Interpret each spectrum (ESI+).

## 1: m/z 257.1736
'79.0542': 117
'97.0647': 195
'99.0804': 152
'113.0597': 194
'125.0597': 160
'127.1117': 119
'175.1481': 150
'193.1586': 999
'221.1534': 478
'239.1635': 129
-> The ion is C14H25O4+. tR 4.4 min.
Annotated peaks: 239.1635: C14H23O3+ (H2O lost) | 221.1534: C14H21O2+ (2 H2O lost) | 193.1586: C13H21O+ (CH2O2 + H2O lost) | 175.1481: C13H19+ (CH6O4 lost) | 127.1117: C8H15O+ (C6H10O3 lost) | 125.0597: C7H9O2+ (C7H16O2 lost) | 113.0597: C6H9O2+ (C8H16O2 lost) | 99.0804: C6H11O+ (C8H14O3 lost) | 97.0647: C6H9O+ (C8H16O3 lost) | 79.0542: C6H7+ (C8H18O4 lost)

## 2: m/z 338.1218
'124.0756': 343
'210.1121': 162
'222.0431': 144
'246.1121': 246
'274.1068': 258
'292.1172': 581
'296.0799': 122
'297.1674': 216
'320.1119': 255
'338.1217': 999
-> Likely formula C16H19NO7 ([M+H]+, ion C16H20NO7+). tR 4.4 min.
Annotated peaks: 338.1217: C16H20NO7+ precursor | 320.1119: C16H18NO6+ (H2O lost) | 292.1172: C15H18NO5+ (CH2O2 lost) | 274.1068: C15H16NO4+ (CH2O2 + H2O lost) | 246.1121: C14H16NO3+ (C2H4O4 lost) | 210.1121: C11H16NO3+ (C5H4O4 lost) | 124.0756: C7H10NO+

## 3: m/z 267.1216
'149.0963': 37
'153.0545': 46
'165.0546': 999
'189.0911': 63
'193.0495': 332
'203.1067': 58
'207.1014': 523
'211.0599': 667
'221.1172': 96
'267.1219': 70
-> Level 3: related to the [M+H]+ ion of 1-[3-hydroxy-2-(2-hydroxypropan-2-yl)-2,3-dihydro-1-benzofuran-5-yl]ethanone, CC(=O)c1ccc2c(c1)C(O)C(C(C)(C)O)O2, with +CH2O (+30.0106 Da). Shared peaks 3, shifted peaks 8. Likely C14H18O5, observed as [M+H]+. The formula is firmer than the structure. tR 4.5 min.
Annotated peaks: 267.1219: C14H19O5+ precursor | 221.1172: C13H17O3+ (CH2O2 lost) | 211.0599: C10H11O5+ (C4H8 lost) | 207.1014: C12H15O3+ (C2H4O2 lost) | 193.0495: C10H9O4+ (C4H10O lost) | 189.0911: C12H13O2+ (C2H6O3 lost) | 165.0546: C9H9O3+ (C5H10O2 lost) | 153.0545: C8H9O3+ (C6H10O2 lost) | 149.0963: C10H13O+ (C4H6O4 lost)

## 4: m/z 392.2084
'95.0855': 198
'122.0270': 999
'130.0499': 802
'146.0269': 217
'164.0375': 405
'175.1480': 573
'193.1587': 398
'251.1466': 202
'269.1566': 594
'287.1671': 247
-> Tentative composition C18H34NO6S+. tR 4.6 min.
Annotated peaks: 287.1671: C15H27O3S+ (C3H7NO3 lost) | 269.1566: C15H25O2S+ (C3H9NO4 lost) | 251.1466: C15H23OS+ (C3H11NO5 lost) | 193.1587: C13H21O+ (C5H13NO5S lost) | 175.1480: C13H19+ | 164.0375: C5H10NO3S+ | 146.0269: C5H8NO2S+ | 130.0499: C5H8NO3+ | 122.0270: C3H8NO2S+ | 95.0855: C7H11+

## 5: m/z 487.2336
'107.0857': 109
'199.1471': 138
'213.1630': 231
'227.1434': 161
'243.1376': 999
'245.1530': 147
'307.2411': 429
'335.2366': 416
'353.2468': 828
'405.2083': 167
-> Level 3: related to the [M+H]+ ion of 3-alpha-7-beta-12-keto, CC(CCC(=O)O)C1CCC2C3C(O)CC4CC(O)CCC4(C)C3CC(=O)C12C, with +O3S (+79.9568 Da). (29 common, 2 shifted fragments) That gives C24H38O8S ([M+H]+). Treat the relationship as a lead only. tR 4.6 min.
Annotated peaks: 405.2083: C23H33O4S+ (CH6O4 lost) | 307.2411: C23H31+ (CH8O8S lost) | 245.1530: C16H21O2+ | 243.1376: C16H19O2+ | 227.1434: C16H19O+ | 213.1630: C16H21+ | 199.1471: C15H19+ | 107.0857: C8H11+

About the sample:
Source: Panthera pardus
MS platform: Q Exactive
Extract: 50% methanol
Material: feces
Method: LC-MS/MS, Q Exactive, DDA
Project: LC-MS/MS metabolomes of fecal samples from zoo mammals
Keywords: Feces
